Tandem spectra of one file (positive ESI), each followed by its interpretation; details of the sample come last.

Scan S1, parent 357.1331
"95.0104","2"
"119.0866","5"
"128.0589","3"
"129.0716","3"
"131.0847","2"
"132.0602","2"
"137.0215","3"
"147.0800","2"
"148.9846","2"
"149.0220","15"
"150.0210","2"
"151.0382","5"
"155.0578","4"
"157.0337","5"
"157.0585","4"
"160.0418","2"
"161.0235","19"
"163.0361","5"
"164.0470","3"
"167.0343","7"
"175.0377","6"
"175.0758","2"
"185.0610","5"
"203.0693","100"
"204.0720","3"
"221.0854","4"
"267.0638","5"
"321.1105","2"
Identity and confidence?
C20H21O6+; most likely C20H20O6 as [M+H]+. No structure assigned. Likely class: Linear 1,3-diarylpropanoids. Estimated probability 0.91. It comes off at 148 s.

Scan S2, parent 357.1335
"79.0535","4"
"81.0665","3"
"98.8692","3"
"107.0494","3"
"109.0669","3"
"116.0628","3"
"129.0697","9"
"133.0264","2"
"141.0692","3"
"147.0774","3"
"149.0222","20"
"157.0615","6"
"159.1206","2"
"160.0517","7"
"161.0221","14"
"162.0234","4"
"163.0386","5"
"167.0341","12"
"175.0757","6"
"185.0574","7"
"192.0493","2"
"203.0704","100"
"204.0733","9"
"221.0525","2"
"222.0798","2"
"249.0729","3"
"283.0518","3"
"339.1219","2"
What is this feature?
C20H21O6+; most likely C20H20O6 as [M+H]+. No structure assigned. Likely class: Linear 1,3-diarylpropanoids. Estimated probability 0.91. It comes off at 149 s.

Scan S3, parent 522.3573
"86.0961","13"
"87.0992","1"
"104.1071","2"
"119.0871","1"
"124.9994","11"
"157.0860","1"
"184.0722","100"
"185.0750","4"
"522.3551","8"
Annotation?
Composition C26H53NO7P+; not identified further. Likely class: Glycerophospholipids. Estimated probability 1.00. It comes off at 229 s.

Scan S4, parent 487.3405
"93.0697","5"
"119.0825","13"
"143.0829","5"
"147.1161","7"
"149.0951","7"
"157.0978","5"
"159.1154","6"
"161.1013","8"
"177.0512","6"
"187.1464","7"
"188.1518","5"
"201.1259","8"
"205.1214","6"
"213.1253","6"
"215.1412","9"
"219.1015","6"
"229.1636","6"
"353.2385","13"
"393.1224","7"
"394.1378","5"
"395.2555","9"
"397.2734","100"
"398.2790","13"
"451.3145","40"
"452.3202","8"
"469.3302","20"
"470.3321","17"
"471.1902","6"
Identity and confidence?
Composition C30H47O5+; not identified further. Estimated probability 0.97. It comes off at 215 s.
Structure candidates for C30H46O5 [M+H]+, most likely first: 11-Anhydro-16-oxoalisol A, CC(CC(O)C(O)C(C)(C)O)C1=C2C=CC3C4(C)CCC(=O)C(C)(C)C4CCC3(C)C2(C)CC1=O: 0.15; not listed: 0.85

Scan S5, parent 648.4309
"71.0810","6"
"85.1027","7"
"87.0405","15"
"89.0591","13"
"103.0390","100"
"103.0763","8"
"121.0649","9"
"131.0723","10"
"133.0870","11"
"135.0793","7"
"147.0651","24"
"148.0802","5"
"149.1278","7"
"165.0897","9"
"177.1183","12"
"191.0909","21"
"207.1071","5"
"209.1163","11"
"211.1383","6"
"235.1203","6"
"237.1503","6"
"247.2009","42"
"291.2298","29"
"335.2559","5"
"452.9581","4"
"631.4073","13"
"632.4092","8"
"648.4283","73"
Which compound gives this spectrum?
C33H62NO11+; most likely C33H58O11 as [M+NH4]+. No structure assigned. Estimated probability 0.92. It comes off at 247 s.
Structure candidates for C33H58O11 [M+NH4]+, most likely first: CCCCCCCCCc1ccc(OCCOCCOCCOCCOCCOCCOCCOCCOCC(=O)O)cc1 (in silico): 0.17; CCC(C)CCC(CC)c1ccc(OCCOCCOCCOCCOCCOCCOCCOCCOCC(=O)O)cc1: 0.07; not listed: 0.76

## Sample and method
Instrument: Maxis II HD Bruker q-TOF
Study design: A spectral library of natural product standards from the NIH NGC collection, analysed by untargeted LC-MS/MS in positive ionization mode. Each run is a pooled well of pure compounds from a 96-well plate, so there are no experimental groups to compare.
Run type: standard
Data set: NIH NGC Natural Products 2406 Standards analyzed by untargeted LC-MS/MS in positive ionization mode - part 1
